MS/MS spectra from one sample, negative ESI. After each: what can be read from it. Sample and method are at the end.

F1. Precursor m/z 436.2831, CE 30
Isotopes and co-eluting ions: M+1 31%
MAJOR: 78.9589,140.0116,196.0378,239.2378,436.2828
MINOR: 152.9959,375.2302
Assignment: Composition C21H43NO6P-; not identified further. Class: Glycerophospholipids. Estimated probability 1.00. Observed at 809 s.

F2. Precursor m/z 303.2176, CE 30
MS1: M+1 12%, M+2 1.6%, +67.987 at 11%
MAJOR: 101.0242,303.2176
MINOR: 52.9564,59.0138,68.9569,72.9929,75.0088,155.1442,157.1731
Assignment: Ion C16H31O5-, likely [M-H]- of C16H32O5; structure open. Class: Carboxylic acids and derivatives. Estimated probability 0.97. Observed at 810 s.
Ranked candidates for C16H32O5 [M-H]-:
- 2-[2-(2-decoxyethoxy)ethoxy]acetic acid, CCCCCCCCCCOCCOCCOCC(=O)O (in silico) 19%
- 2-(1-decoxy-3-methoxypropan-2-yl)oxyacetic acid, CCCCCCCCCCOCC(COC)OCC(=O)O 3%
- CCCCCC(CCC)COCCOCCOCC(=O)O (in silico) 3%
- something else 75%

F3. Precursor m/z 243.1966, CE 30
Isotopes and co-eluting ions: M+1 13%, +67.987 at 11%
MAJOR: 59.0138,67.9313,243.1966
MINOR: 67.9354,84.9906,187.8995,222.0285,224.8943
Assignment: Ion C14H27O3-, likely [M-H]- of C14H28O3; structure open. Estimated probability 0.96. Observed at 810 s.
Ranked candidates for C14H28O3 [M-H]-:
- hydroxytetradecanoate, CCCCCCCCCCCC(O)CC(=O)O 46%
- something else 54%

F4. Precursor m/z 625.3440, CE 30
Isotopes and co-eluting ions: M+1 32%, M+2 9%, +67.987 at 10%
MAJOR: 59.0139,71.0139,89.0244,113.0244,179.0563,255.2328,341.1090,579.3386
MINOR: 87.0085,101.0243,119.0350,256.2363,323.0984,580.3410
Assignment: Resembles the [M+HCOO]- spectrum of *OCC1OC(OC2OC(CO)C(O)C(O)C2O)C(O)C(O)C1O with * = one 10:0 acyl chain (m/z 541.2502); the precursor differs by +C6H12. So [M+HCOO]- of C28H52O12. The link is tentative. Observed at 814 s.

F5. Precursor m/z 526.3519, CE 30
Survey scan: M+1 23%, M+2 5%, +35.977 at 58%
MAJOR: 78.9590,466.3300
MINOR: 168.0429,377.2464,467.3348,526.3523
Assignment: Ion C25H53NO8P-, likely [M+HCOO]- of C24H52NO6P; structure open. Class: Glycerophospholipids. Estimated probability 0.97. Observed at 814 s.

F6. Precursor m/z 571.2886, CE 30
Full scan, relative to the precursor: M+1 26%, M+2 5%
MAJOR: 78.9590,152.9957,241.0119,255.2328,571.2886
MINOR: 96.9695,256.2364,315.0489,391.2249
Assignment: Fragments: 255.2328 C16H31O2-, 152.9957 C3H6O5P-. lysophosphatidylinositol; LPI 16:0; C25H49O12P; [M-H]-. Branching and the place of the chain on the backbone are not determined. Observed at 817 s.

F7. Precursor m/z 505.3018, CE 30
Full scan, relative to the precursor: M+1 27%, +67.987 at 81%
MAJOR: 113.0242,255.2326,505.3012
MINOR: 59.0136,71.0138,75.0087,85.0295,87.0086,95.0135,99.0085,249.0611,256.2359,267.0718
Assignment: Ion C25H45O10-, likely [M-H]- of C25H46O10; structure open. Class: Fatty Acyls. Estimated probability 0.99. Observed at 818 s.
Ranked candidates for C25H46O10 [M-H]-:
- CCCCCCCCCCCCCCCC(=O)OCC(O)COC1OC(C(=O)O)C(O)C(O)C1O (in silico) 9%
- CCCCCCCCCCCCCCCC(=O)OCC(CO)OC1OC(C(=O)O)C(O)C(O)C1O (in silico) 5%
- something else 86%

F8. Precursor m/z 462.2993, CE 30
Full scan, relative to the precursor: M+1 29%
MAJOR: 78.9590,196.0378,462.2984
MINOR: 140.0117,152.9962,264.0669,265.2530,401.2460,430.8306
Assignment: Composition C23H45NO6P-; not identified further. Class: Glycerophospholipids. Estimated probability 1.00. Observed at 820 s.

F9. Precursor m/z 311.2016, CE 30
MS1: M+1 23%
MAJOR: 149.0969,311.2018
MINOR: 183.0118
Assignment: Ion C21H27O2-, likely [M-H]- of C21H28O2; structure open. Class: Benzene and substituted derivatives. Estimated probability 1.00. Observed at 830 s.
Ranked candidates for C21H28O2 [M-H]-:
- 4-tert-butyl-2-[(5-tert-butyl-2-hydroxyphenyl)methyl]phenol, CC(C)(C)c1ccc(O)c(Cc2cc(C(C)(C)C)ccc2O)c1 13%
- Cc1ccc(C(C)C)c(O)c1Cc1c(C)ccc(C(C)C)c1O 9%
- 2-tert-butyl-6-[(3-tert-butyl-2-hydroxyphenyl)methyl]phenol, CC(C)(C)c1cccc(Cc2cccc(C(C)(C)C)c2O)c1O 5%
- 4-butan-2-yl-2-[(5-butan-2-yl-2-hydroxyphenyl)methyl]phenol, CCC(C)c1ccc(O)c(Cc2cc(C(C)CC)ccc2O)c1 4%
- Cc1cc(Cc2cc(C)c(C(C)C)cc2O)c(O)cc1C(C)C 3%
- something else 66%

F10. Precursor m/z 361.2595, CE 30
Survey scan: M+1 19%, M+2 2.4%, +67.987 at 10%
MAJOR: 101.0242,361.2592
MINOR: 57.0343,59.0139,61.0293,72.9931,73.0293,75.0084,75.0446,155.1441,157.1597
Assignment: Ion C19H37O6-, likely [M-H]- of C19H38O6; structure open. Class: Carboxylic acids and derivatives. Estimated probability 0.99. Observed at 831 s.
Ranked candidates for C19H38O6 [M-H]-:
- 2-[2-[2-(2-undecoxyethoxy)ethoxy]ethoxy]acetic acid, CCCCCCCCCCCOCCOCCOCCOCC(=O)O 15%
- CCCCCCCCCCOCCCOCCOCCOCC(=O)O (in silico) 14%
- something else 71%

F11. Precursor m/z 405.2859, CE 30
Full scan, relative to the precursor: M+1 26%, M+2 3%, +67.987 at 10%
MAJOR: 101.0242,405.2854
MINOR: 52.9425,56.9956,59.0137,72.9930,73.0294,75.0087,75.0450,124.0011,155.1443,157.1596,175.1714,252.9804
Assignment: Composition C21H41O7-; not identified further. Class: Carboxylic acids and derivatives. Estimated probability 0.99. Observed at 832 s.

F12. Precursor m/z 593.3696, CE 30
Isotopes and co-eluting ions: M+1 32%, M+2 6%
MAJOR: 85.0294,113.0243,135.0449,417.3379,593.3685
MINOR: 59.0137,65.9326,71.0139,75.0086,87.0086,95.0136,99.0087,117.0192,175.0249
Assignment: Composition C33H53O9-; not identified further. Estimated probability 0.98. Observed at 832 s.

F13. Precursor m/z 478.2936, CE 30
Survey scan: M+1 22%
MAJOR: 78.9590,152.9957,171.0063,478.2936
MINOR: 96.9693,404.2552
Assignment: Ion C23H45NO7P-, likely [M-H]- of C23H46NO7P; structure open. Class: Glycerophospholipids. Estimated probability 0.99. Observed at 833 s.
Ranked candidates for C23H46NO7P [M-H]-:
- GP-NAE 18:1, CCCCCCCCC=CCCCCCCCC(=O)NCCOP(=O)(O)OCC(O)CO 49%
- CCCCCCCCC=CCCCCCCCC(=O)C(CN)OP(=O)(O)OCC(O)CO 8%
- something else 43%

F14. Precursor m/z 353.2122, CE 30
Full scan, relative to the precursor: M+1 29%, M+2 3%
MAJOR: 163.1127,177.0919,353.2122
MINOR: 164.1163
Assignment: Ion C23H29O3-, likely [M-H]- of C23H30O3; structure open. Class: Benzene and substituted derivatives. Estimated probability 1.00. Observed at 835 s.
Ranked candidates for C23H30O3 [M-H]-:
- Cc1cc(Cc2cc(C)cc(C(C)(C)C=O)c2O)c(O)c(C(C)(C)C)c1 (in silico) 10%
- Cc1cc(C(C)(C)C)cc(Cc2cc(C(C)(C)C)cc(C=O)c2O)c1O 9%
- Cc1cc(Cc2cc(C=O)cc(C(C)(C)C)c2O)c(O)c(C(C)(C)C)c1 (in silico) 4%
- bis(3-tert-butyl-2-hydroxy-5-methylphenyl)methanone, Cc1cc(C(=O)c2cc(C)cc(C(C)(C)C)c2O)c(O)c(C(C)(C)C)c1 3%
- something else 74%

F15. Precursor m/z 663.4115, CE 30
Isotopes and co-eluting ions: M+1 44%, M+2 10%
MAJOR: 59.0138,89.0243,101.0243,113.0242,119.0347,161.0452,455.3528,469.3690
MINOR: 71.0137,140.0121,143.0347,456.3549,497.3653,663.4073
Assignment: Composition C37H59O10-; not identified further. Class: Prenol lipids. Estimated probability 0.92. Observed at 835 s.

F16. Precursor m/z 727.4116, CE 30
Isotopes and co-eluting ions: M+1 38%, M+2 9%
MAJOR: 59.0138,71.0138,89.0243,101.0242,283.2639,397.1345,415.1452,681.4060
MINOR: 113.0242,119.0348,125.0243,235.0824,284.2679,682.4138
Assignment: Composition C34H63O16-; not identified further. Estimated probability 0.96. Observed at 837 s.

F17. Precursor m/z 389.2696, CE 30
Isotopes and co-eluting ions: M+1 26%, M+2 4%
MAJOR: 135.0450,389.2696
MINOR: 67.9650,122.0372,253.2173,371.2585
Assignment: Ion C24H37O4-, likely [M-H]- of C24H38O4; structure open. Estimated probability 0.98. Observed at 839 s.
Ranked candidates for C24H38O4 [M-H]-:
- Cc1cc(O)cc2c1OC(C)(CCCC(C)CCCC(C)CCC(=O)O)CC2 (in silico) 19%
- something else 81%

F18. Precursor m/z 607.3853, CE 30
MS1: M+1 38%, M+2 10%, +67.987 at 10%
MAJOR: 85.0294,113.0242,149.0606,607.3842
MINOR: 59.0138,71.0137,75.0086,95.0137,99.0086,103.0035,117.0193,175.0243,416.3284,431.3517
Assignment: Composition C34H55O9-; not identified further. Estimated probability 0.99. Observed at 845 s.

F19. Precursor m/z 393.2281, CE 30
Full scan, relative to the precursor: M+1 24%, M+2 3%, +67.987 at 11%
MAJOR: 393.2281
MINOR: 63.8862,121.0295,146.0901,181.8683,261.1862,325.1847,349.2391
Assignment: Fragment formulas: 349.2391 C21H33O4-, 261.1862 C17H25O2-, 121.0295 C7H5O2-. Ion C22H33O6-, likely [M-H]- of C22H34O6; structure open. Class: Benzene and substituted derivatives. Estimated probability 0.98. Observed at 845 s.

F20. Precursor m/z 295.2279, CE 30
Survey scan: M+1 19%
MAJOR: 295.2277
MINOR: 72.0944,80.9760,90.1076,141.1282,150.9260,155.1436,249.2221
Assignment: Composition C18H31O3-; not identified further. Estimated probability 0.99. Observed at 846 s.

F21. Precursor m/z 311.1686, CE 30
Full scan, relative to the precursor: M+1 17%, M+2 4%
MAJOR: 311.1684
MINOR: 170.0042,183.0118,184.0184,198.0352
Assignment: Ion C17H27O3S-, likely [M-H]- of C17H28O3S; structure open. Class: Benzene and substituted derivatives. Estimated probability 0.99. Observed at 850 s.
Ranked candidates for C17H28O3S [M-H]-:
- 4-undecan-3-ylbenzenesulfonic acid, CCCCCCCCC(CC)c1ccc(S(=O)(=O)O)cc1 13%
- 4-undecan-6-ylbenzenesulfonic acid, CCCCCC(CCCCC)c1ccc(S(=O)(=O)O)cc1 11%
- C11-LAS, CCCCCCC(CCCC)c1ccc(S(=O)(=O)O)cc1 7%
- 4-undecan-2-ylbenzenesulfonic acid, CCCCCCCCCC(C)c1ccc(S(=O)(=O)O)cc1 7%
- something else 62%

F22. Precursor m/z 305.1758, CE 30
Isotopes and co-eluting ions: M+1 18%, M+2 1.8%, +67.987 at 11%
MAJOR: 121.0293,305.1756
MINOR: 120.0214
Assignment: Ion C18H25O4-, likely [M-H]- of C18H26O4; structure open. Class: Benzene and substituted derivatives. Estimated probability 0.98. Observed at 851 s.
Ranked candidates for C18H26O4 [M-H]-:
- 4-(8-methylnonoxycarbonyl)benzoic acid, CC(C)CCCCCCCOC(=O)c1ccc(C(=O)O)cc1 10%
- 4-(2-propylheptoxycarbonyl)benzoic acid, CCCCCC(CCC)COC(=O)c1ccc(C(=O)O)cc1 5%
- something else 85%

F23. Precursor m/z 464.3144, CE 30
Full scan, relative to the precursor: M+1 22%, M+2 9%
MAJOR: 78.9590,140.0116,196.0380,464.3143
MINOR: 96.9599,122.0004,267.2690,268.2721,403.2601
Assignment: Composition C23H47NO6P-; not identified further. Class: Glycerophospholipids. Estimated probability 1.00. Observed at 855 s.

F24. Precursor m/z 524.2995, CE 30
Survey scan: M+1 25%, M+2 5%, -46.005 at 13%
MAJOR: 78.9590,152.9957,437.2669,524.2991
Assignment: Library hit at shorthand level: LPS 18:0 | C24H48NO9P | [M-H]-. The spectrum gives chain length, not branching or attachment site. Compound class: lysophosphatidylserine. Observed at 856 s.

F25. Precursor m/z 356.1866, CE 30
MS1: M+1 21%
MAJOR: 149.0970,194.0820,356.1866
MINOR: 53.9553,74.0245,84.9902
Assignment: Tentative composition C21H26NO4-. Estimated probability 0.65. Observed at 858 s.

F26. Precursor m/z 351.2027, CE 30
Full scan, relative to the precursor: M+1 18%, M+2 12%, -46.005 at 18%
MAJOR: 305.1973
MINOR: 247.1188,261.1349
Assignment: The ion is best explained as C16H31O8-. Observed at 864 s.

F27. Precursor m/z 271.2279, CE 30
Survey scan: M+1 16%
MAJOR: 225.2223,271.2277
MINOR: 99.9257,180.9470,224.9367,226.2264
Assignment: Composition C16H31O3-; not identified further. Class: Fatty Acyls. Estimated probability 1.00. Observed at 866 s.

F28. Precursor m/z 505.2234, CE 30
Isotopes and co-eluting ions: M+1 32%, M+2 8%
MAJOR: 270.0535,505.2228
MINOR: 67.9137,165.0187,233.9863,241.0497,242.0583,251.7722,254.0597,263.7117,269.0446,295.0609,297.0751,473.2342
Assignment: Ion C30H33O7-, likely [M-H]- of C30H34O7; structure open. Estimated probability 0.96. Observed at 868 s.

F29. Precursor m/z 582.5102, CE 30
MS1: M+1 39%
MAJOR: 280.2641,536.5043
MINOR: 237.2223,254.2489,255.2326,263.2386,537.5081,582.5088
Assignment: Peaks explained: 536.5043 C34H66NO3-, 280.2641 C18H34NO-. Level 3: C34H67NO3 | [M+HCOO]- | Cer 34:1;O2 or isomer. Sum composition; the individual chains are not resolved. Compound class: ceramide. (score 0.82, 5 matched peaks). Observed at 868 s.

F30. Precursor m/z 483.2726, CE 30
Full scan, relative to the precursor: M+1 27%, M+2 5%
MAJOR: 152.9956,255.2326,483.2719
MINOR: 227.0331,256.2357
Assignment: lysophosphatidylglycerol; LPG 16:0; C22H45O9P; [M-H]-. Branching and the place of the chain on the backbone are not determined. Observed at 875 s.

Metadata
MS platform: Thermo Scientific Q Exactive Plus
